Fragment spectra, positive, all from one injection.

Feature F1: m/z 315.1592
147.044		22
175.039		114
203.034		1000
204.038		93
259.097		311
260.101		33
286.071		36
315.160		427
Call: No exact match. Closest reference: Licoflavone B, CC(C)=CCc1cc(-c2cc(=O)c3cc(CC=C(C)C)c(O)cc3o2)ccc1O ([M+H]+ 391.1904), shifted by -76.0313 (-C6H4). Formula C19H22O4, [M+H]+. The scaffold is a hypothesis. It comes off at 380 s.
Annotated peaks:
- 147.044 = C9H7O2+ (C10H16O2 lost)
- 175.039 = C10H7O3+ (C9H16O lost)
- 203.034 = C11H7O4+ (C8H16 lost)
- 259.097 = C15H15O4+ (C4H8 lost)
- 315.160 = C19H23O4+ precursor

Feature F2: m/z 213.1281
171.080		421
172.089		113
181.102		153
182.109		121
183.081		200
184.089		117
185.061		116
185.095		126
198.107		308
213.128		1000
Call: The ion is C15H17O+. Confidence 1.00. It comes off at 359 s.
Annotated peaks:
- 171.080 = C12H11O+ (C3H6 lost)
- 172.089 = C12H12O+•
- 181.102 = C14H13+ (CH4O lost)
- 182.109 = C14H14+•
- 183.081 = C13H11O+ (C2H6 lost)
- 184.089 = C13H12O+•
- 213.128 = C15H17O+ precursor

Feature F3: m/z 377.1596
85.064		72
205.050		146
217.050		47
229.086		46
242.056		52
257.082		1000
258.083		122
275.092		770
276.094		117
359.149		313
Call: Likely formula C20H24O7 ([M+H]+, ion C20H25O7+). Likely class: Coumarins and derivatives. Confidence 0.98. It comes off at 379 s.
Annotated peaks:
- 85.064 = C5H9O+
- 205.050 = C11H9O4+ (C9H16O3 lost)
- 217.050 = C12H9O4+ (C8H16O3 lost)
- 229.086 = C14H13O3+ (C6H12O4 lost)
- 257.082 = C15H13O4+ (C5H12O3 lost)
- 275.092 = C15H15O5+ (C5H10O2 lost)
- 359.149 = C20H23O6+ (H2O lost)

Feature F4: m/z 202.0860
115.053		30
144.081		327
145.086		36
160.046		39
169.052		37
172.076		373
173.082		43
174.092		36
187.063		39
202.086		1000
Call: The ion is C12H12NO2+. Confidence 0.99. It comes off at 374 s.
Annotated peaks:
- 144.081 = C10H10N+ (C2H2O2 lost)
- 169.052 = C11H7NO+•
- 172.076 = C11H10NO+ (CH2O lost)
- 174.092 = C11H12NO+ (CO lost)
- 187.063 = C11H9NO2+•
- 202.086 = C12H12NO2+ precursor

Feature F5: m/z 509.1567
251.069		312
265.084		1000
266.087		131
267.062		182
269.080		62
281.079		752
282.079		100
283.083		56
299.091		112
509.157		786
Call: Likely formula C29H26O7 ([M+Na]+, ion C29H26NaO7+). Likely class: Coumarins and derivatives. Confidence 0.92. It comes off at 370 s.
Annotated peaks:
- 251.069 = C14H12NaO3+
- 265.084 = C15H14NaO3+
- 269.080 = C14H14NaO4+
- 281.079 = C15H14NaO4+
- 509.157 = C29H26NaO7+ precursor

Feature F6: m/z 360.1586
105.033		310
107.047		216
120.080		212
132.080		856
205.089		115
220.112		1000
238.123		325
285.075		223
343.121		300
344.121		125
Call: Likely formula C23H21NO3 ([M+H]+, ion C23H22NO3+). Confidence 0.94. It comes off at 334 s.
Candidates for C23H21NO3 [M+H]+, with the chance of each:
- 0.17 (2,3-diphenylmorpholin-2-yl) benzoate, O=C(OC1(c2ccccc2)OCCNC1c1ccccc1)c1ccccc1
- 0.83 none of these
Annotated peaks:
- 105.033 = C7H5O+
- 132.080 = C9H10N+
- 205.089 = C15H11N+•
- 220.112 = C16H14N+ (C7H8O3 lost)
- 238.123 = C16H16NO+ (C7H6O2 lost)

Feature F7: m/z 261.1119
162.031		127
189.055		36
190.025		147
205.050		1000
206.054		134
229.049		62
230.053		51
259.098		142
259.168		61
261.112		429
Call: Likely formula C15H16O4 ([M+H]+, ion C15H17O4+). Confidence 0.98. It comes off at 307 s.
Annotated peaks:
- 162.031 = C9H6O3+•
- 190.025 = C10H6O4+•
- 205.050 = C11H9O4+ (C4H8 lost)
- 261.112 = C15H17O4+ precursor

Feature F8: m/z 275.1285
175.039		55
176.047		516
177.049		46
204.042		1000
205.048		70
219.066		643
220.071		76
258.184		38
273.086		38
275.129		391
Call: C16H18O4, [M+H]+: O-Methylcedrelopsin or an isomer (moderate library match). COc1cc2ccc(=O)oc2c(CC=C(C)C)c1OC. Belongs to Phenylpropanoids and polyketides > Coumarins and derivatives. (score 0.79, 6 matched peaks). It comes off at 373 s.
Annotated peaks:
- 176.047 = C10H8O3+•
- 204.042 = C11H8O4+•
- 219.066 = C12H11O4+ (C4H8 lost)
- 275.129 = C16H19O4+ precursor

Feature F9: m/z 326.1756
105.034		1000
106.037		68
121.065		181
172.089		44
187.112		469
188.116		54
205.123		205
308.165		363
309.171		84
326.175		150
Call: Likely formula C20H23NO3 ([M+H]+, ion C20H24NO3+). Confidence 0.94. It comes off at 321 s.
Annotated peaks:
- 105.034 = C7H5O+
- 121.065 = C8H9O+
- 187.112 = C13H15O+ (C7H9NO2 lost)
- 205.123 = C13H17O2+ (C7H7NO lost)
- 308.165 = C20H22NO2+ (H2O lost)
- 326.175 = C20H24NO3+ precursor

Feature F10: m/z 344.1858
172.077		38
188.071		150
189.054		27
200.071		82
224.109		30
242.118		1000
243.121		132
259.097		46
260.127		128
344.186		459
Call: The ion is C20H26NO4+. Likely class: Quinolines and derivatives. Confidence 1.00. It comes off at 332 s.
Annotated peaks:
- 188.071 = C11H10NO2+ (C9H16O2 lost)
- 200.071 = C12H10NO2+ (C8H16O2 lost)
- 242.118 = C15H16NO2+ (C5H10O2 lost)
- 259.097 = C15H15O4+ (C5H11N lost)
- 260.127 = C15H18NO3+ (C5H8O lost)
- 344.186 = C20H26NO4+ precursor

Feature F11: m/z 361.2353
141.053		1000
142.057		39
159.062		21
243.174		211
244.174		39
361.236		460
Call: Likely formula C20H34O4 ([M+Na]+, ion C20H34NaO4+). Likely class: Prenol lipids. Confidence 0.98. It comes off at 357 s.
Annotated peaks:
- 141.053 = C5H10NaO3+
- 243.174 = C17H23O+ (C3H11NaO3 lost)
- 361.236 = C20H34NaO4+ precursor

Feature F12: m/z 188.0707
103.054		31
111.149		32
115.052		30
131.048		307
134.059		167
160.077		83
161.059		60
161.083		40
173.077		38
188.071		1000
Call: The ion is C11H10NO2+. Confidence 0.97. It comes off at 290 s.
Annotated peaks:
- 103.054 = C8H7+ (C3H3NO2 lost)
- 131.048 = C9H7O+ (C2H3NO lost)
- 134.059 = C8H8NO+ (C3H2O lost)
- 188.071 = C11H10NO2+ precursor

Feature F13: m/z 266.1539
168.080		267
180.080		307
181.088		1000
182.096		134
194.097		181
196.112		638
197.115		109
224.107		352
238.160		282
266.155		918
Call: The ion is C18H20NO+. Confidence 1.00. It comes off at 347 s.
Annotated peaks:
- 168.080 = C12H10N+ (C6H10O lost)
- 180.080 = C13H10N+ (C5H10O lost)
- 181.088 = C13H11N+•
- 182.096 = C13H12N+ (C5H8O lost)
- 194.097 = C14H12N+ (C4H8O lost)
- 196.112 = C14H14N+ (C4H6O lost)
- 224.107 = C15H14NO+ (C3H6 lost)
- 238.160 = C17H20N+ (CO lost)
- 266.155 = C18H20NO+ precursor

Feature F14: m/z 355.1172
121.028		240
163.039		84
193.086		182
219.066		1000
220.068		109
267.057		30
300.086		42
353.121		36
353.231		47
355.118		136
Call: Likely formula C20H18O6 ([M+H]+, ion C20H19O6+). Confidence 0.97. It comes off at 297 s.
Annotated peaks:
- 121.028 = C7H5O2+
- 163.039 = C9H7O3+ (C11H12O3 lost)
- 193.086 = C11H13O3+ (C9H6O3 lost)
- 219.066 = C12H11O4+ (C8H8O2 lost)
- 355.118 = C20H19O6+ precursor

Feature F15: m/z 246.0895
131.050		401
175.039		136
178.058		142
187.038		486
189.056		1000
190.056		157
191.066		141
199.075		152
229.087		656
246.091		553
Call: The ion is C15H13NNaO+. This ion alone may not settle the call. Confidence 0.93. It comes off at 339 s.
Annotated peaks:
- 131.050 = C9H7O+ (C6H6NNa lost)
- 175.039 = C11H6NNa+•
- 189.056 = C12H8NNa+•
- 229.087 = C15H12NNa+•
- 246.091 = C15H13NNaO+ precursor

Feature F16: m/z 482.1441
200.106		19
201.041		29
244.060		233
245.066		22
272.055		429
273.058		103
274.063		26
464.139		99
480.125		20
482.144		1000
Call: Likely formula C25H23NO9 ([M+H]+, ion C25H24NO9+). Confidence 0.94. It comes off at 316 s.
Annotated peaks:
- 200.106 = C13H14NO+
- 244.060 = C13H10NO4+
- 272.055 = C14H10NO5+
- 482.144 = C25H24NO9+ precursor

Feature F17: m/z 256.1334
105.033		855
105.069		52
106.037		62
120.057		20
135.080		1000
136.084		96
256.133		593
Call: The ion is C16H18NO2+. Likely class: Benzene and substituted derivatives. Confidence 1.00. It comes off at 276 s.
Annotated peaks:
- 105.033 = C7H5O+ (C9H13NO lost)
- 135.080 = C9H11O+ (C7H7NO lost)
- 256.133 = C16H18NO2+ precursor

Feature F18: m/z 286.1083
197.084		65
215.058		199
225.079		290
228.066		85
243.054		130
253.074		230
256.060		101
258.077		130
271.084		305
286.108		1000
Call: Likely formula C16H15NO4 ([M+H]+, ion C16H16NO4+). Confidence 0.96. It comes off at 295 s.
Candidates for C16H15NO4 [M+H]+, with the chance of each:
- 0.12 Arborinine, COc1cc2c(c(O)c1OC)c(=O)c1ccccc1n2C
- 0.03 2-hydroxy-1,3-dimethoxy-10-methylacridin-9-one, COc1cc2c(c(OC)c1O)c(=O)c1ccccc1n2C
- 0.85 none of these
Annotated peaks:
- 197.084 = C13H11NO+•
- 215.058 = C12H9NO3+•
- 225.079 = C14H11NO2+•
- 228.066 = C13H10NO3+ (C3H6O lost)
- 253.074 = C15H11NO3+•
- 256.060 = C14H10NO4+ (C2H6 lost)
- 258.077 = C14H12NO4+ (C2H4 lost)
- 271.084 = C15H13NO4+•
- 286.108 = C16H16NO4+ precursor

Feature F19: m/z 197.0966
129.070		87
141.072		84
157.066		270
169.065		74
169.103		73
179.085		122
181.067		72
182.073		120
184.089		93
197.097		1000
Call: The ion is C14H13O+. Confidence 0.98. It comes off at 342 s.
Annotated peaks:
- 129.070 = C10H9+ (C4H4O lost)
- 157.066 = C11H9O+ (C3H4 lost)
- 169.065 = C12H9O+ (C2H4 lost)
- 179.085 = C14H11+ (H2O lost)
- 182.073 = C13H10O+•
- 184.089 = C13H12O+•
- 197.097 = C14H13O+ precursor

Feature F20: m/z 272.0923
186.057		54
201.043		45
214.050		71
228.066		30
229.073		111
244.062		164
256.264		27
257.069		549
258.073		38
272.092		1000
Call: Likely formula C15H13NO4 ([M+H]+, ion C15H14NO4+). Confidence 0.93. It comes off at 314 s.
Candidates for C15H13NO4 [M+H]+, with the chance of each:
- 0.09 6,8-dimethoxy-3-methyl-9H-carbazole-1,4-dione, COc1cc(OC)c2[nH]c3c(c2c1)C(=O)C(C)=CC3=O
- 0.07 5,7-dimethoxy-3-methyl-9H-carbazole-1,4-dione, COc1cc(OC)c2c3c([nH]c2c1)C(=O)C=C(C)C3=O
- 0.04 3,6-dimethoxy-2-methyl-9H-carbazole-1,4-dione, COC1=C(C)C(=O)c2[nH]c3ccc(OC)cc3c2C1=O
- 0.03 8-hydroxy-3,7-dimethoxy-4-methylindeno[1,2-b]pyridin-5-one, COc1cc2c(cc1O)-c1ncc(OC)c(C)c1C2=O
- 0.77 none of these
Annotated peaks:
- 214.050 = C12H8NO3+ (C3H6O lost)
- 228.066 = C13H10NO3+ (C2H4O lost)
- 229.073 = C13H11NO3+•
- 244.062 = C13H10NO4+ (C2H4 lost)
- 257.069 = C14H11NO4+•
- 272.092 = C15H14NO4+ precursor

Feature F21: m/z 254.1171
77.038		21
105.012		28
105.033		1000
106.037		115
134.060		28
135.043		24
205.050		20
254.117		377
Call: The ion is C16H16NO2+. Confidence 0.98. It comes off at 317 s.
Annotated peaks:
- 105.033 = C7H5O+ (C9H11NO lost)
- 254.117 = C16H16NO2+ precursor

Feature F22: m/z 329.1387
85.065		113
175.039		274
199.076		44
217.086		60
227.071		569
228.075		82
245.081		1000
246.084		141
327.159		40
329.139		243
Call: The ion is C19H21O5+. Likely class: Coumarins and derivatives. Confidence 1.00. It comes off at 349 s.
Annotated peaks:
- 85.065 = C5H9O+
- 175.039 = C10H7O3+ (C9H14O2 lost)
- 199.076 = C13H11O2+ (C6H10O3 lost)
- 217.086 = C13H13O3+ (C6H8O2 lost)
- 227.071 = C14H11O3+ (C5H10O2 lost)
- 245.081 = C14H13O4+ (C5H8O lost)
- 329.139 = C19H21O5+ precursor

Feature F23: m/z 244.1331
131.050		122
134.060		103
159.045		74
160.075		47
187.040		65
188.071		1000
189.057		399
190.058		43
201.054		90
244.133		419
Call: Likely formula C15H17NO2 ([M+H]+, ion C15H18NO2+). Likely class: Quinolines and derivatives. Confidence 0.95. It comes off at 291 s.
Annotated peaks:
- 131.050 = C9H7O+ (C6H11NO lost)
- 134.060 = C8H8NO+ (C7H10O lost)
- 159.045 = C10H7O2+ (C5H11N lost)
- 188.071 = C11H10NO2+ (C4H8 lost)
- 244.133 = C15H18NO2+ precursor

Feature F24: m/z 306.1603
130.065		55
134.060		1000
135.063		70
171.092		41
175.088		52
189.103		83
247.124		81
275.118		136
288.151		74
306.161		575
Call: Likely formula C19H19N3O ([M+H]+, ion C19H20N3O+). Confidence 1.00. It comes off at 286 s.
Annotated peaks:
- 130.065 = C9H8N+ (C10H12N2O lost)
- 134.060 = C8H8NO+ (C11H12N2 lost)
- 171.092 = C11H11N2+ (C8H9NO lost)
- 175.088 = C10H11N2O+ (C9H9N lost)
- 189.103 = C11H13N2O+ (C8H7N lost)
- 247.124 = C17H15N2+ (C2H5NO lost)
- 275.118 = C18H15N2O+ (CH5N lost)
- 306.161 = C19H20N3O+ precursor

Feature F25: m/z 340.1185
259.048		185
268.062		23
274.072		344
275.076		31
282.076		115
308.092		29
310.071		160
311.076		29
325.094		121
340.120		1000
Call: Likely formula C19H17NO5 ([M+H]+, ion C19H18NO5+). Confidence 0.91. It comes off at 306 s.
Annotated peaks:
- 259.048 = C13H9NO5+•
- 268.062 = C15H10NO4+ (C4H8O lost)
- 274.072 = C14H12NO5+ (C5H6 lost)
- 282.076 = C16H12NO4+ (C3H6O lost)
- 308.092 = C18H14NO4+ (CH4O lost)
- 310.071 = C17H12NO5+ (C2H6 lost)
- 325.094 = C18H15NO5+•
- 340.120 = C19H18NO5+ precursor

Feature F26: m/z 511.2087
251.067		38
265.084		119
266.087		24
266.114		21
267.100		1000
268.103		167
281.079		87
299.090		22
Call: The ion is C30H32NaO6+. Confidence 0.94. It comes off at 377 s.
Annotated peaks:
- 265.084 = C15H14NaO3+
- 267.100 = C15H16NaO3+
- 281.079 = C15H14NaO4+

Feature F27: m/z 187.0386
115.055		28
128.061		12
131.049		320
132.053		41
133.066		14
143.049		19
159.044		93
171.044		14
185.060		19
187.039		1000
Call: The ion is C11H7O3+. Likely class: Coumarins and derivatives. Confidence 0.99. It comes off at 324 s.
Annotated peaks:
- 115.055 = C9H7+ (C2O3 lost)
- 131.049 = C9H7O+ (C2O2 lost)
- 143.049 = C10H7O+ (CO2 lost)
- 159.044 = C10H7O2+ (CO lost)
- 187.039 = C11H7O3+ precursor

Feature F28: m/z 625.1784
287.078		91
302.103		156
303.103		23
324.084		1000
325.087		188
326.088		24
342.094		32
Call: The ion is C32H30N2NaO10+. Likely class: Quinolines and derivatives. Confidence 0.98. It comes off at 293 s.
Annotated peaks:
- 287.078 = C16H12N2NaO2+
- 302.103 = C16H16NO5+
- 324.084 = C16H15NNaO5+

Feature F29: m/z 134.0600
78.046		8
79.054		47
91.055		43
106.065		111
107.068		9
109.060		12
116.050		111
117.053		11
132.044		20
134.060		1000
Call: The ion is C8H8NO+. May be an in-source fragment. Confidence 1.00. It comes off at 310 s.
Annotated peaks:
- 79.054 = C6H7+ (C2HNO lost)
- 91.055 = C7H7+ (HNCO lost)
- 106.065 = C7H8N+ (CO lost)
- 116.050 = C8H6N+ (H2O lost)
- 134.060 = C8H8NO+ precursor

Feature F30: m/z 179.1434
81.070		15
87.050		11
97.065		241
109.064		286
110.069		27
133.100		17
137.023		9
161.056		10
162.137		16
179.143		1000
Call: The ion is C12H19O+. This ion alone may not settle the call. Confidence 0.96. It comes off at 313 s.
Annotated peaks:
- 81.070 = C6H9+ (C6H10O lost)
- 97.065 = C6H9O+ (C6H10 lost)
- 109.064 = C7H9O+ (C5H10 lost)
- 179.143 = C12H19O+ precursor

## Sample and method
Organism: Citrus sinensis
MS platform: maXis 4G
Preparation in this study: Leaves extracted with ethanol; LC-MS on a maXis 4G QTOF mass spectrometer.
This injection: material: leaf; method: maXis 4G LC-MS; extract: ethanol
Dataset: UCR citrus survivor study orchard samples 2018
